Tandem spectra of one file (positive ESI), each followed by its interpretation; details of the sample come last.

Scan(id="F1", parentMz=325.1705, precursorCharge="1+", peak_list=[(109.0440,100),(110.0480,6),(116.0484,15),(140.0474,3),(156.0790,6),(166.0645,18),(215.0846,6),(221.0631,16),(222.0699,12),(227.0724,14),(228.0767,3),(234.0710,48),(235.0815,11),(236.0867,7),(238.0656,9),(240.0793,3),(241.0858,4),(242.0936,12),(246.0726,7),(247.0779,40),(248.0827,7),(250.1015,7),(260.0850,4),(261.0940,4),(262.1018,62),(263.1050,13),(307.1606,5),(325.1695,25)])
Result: [M+H]+ of Citalopram (C20H21FN2O); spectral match. CN(C)CCCC1(c2ccc(F)cc2)OCc2cc(C#N)ccc21. Elutes at 4.2 min.
Peaks: m/z 109.0440 C7H6F+ fluorobenzyl; m/z 116.0484 C8H6N+; m/z 166.0645 C12H8N+; m/z 215.0846 C17H11+; m/z 221.0631 C15H8FN+•; m/z 222.0699 C15H9FN+; m/z 227.0724 C14H10FNO+•; m/z 236.0867 C16H11FN+; m/z 238.0656 C15H9FNO+; m/z 247.0779 C17H10FN+•; m/z 250.1015 C17H13FN+; m/z 262.1018 C18H13FN+; m/z 307.1606 C20H20FN2+; m/z 325.1695 precursor

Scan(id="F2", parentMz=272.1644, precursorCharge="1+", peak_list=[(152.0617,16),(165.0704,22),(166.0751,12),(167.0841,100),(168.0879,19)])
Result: Composition C17H22NO2+; not identified further. Confidence 1.00. Elutes at 4.2 min.
Peaks: m/z 152.0617 C12H8+•; m/z 167.0841 C13H11+

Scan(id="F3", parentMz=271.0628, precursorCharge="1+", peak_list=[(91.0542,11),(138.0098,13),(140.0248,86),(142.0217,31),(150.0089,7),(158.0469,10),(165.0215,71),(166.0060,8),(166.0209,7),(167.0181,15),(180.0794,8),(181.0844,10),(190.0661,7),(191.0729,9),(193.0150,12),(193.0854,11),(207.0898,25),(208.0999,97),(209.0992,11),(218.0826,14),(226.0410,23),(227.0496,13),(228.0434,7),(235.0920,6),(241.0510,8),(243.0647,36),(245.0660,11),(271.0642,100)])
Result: [M+H]+, C15H11ClN2O, O=C1CN=C(c2ccccc2)c2cc(Cl)ccc2N1, Nordiazepam [level 2]. Elutes at 4.5 min.
Peaks: m/z 138.0098 C7H5ClN+; m/z 140.0248 C7H7ClN+; m/z 158.0469 C9H6N2O+•; m/z 165.0215 C8H6ClN2+; m/z 180.0794 C13H10N+; m/z 193.0150 C9H6ClN2O+; m/z 218.0826 C15H10N2+•; m/z 226.0410 C14H9ClN+; m/z 227.0496 C14H10ClN+•; m/z 241.0510 C14H10ClN2+; m/z 271.0642 precursor

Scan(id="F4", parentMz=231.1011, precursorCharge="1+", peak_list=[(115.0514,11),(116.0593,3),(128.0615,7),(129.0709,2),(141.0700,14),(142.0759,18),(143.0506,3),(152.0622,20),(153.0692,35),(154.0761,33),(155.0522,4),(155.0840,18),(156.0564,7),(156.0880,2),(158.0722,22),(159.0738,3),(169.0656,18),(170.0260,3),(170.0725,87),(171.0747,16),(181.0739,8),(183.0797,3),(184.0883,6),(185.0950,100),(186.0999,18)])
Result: C14H15O3+; most likely C14H14O3 as [M+H]+. No structure assigned. Class: Naphthalenes. Confidence 0.96. Elutes at 5.0 min.
Peaks: m/z 141.0700 C11H9+; m/z 152.0622 C12H8+•; m/z 153.0692 C12H9+; m/z 154.0761 C12H10+•; m/z 155.0840 C12H11+; m/z 158.0722 C11H10O+•; m/z 170.0725 C12H10O+•; m/z 185.0950 C13H13O+

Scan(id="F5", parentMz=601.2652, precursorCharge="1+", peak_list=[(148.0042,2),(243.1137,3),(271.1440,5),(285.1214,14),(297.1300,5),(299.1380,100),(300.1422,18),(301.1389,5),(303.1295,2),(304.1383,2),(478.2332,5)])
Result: C33H37N4O7+; most likely C33H36N4O7 as [M+H]+. No structure assigned. Class: Tetrapyrroles and derivatives. Confidence 0.93. Elutes at 5.1 min.
Peaks: m/z 271.1440 C16H19N2O2+; m/z 285.1214 C16H17N2O3+; m/z 299.1380 C17H19N2O3+; m/z 301.1389 C13H21N2O6+

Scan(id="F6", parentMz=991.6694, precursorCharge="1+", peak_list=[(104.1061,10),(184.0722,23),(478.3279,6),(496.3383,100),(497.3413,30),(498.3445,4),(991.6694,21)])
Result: Composition C48H101N2O14P2+; not identified further. Class: Glycerophospholipids. Confidence 0.98. Elutes at 6.6 min.
Peaks: m/z 104.1061 C5H14NO+; m/z 184.0722 C5H15NO4P+; m/z 991.6694 precursor

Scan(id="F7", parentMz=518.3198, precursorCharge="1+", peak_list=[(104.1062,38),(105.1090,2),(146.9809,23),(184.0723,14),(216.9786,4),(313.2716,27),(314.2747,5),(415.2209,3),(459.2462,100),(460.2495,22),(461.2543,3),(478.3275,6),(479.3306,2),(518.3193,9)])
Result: [M+Na]+ of C24H50NO7P. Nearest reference: LPC 16:0; the fit is partial. Branching and the place of the chain on the backbone are not determined. Elutes at 6.6 min.
Peaks: m/z 104.1062 C5H14NO+; m/z 146.9809 C2H5NaO4P+; m/z 313.2716 C19H37O3+; m/z 415.2209 C19H37NaO6P+; m/z 459.2462 C21H41NaO7P+; m/z 518.3193 precursor

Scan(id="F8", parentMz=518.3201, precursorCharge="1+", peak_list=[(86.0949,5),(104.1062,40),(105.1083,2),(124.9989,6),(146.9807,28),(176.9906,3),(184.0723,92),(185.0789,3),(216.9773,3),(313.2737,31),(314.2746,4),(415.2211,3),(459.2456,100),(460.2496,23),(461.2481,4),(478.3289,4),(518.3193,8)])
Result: [M+Na]+ of C24H50NO7P. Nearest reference: LPC 16:0; the fit is partial. The spectrum gives chain length, not branching or attachment site. Elutes at 6.6 min.
Peaks: m/z 104.1062 C5H14NO+; m/z 146.9807 C2H5NaO4P+; m/z 176.9906 C3H7NaO5P+; m/z 313.2737 C19H37O3+; m/z 415.2211 C19H37NaO6P+; m/z 459.2456 C21H41NaO7P+; m/z 518.3193 precursor

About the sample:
Species: Homo sapiens
Mass spectrometer: maXis
Sample metadata: material: plasma
Title: S aureus infection biomarkers
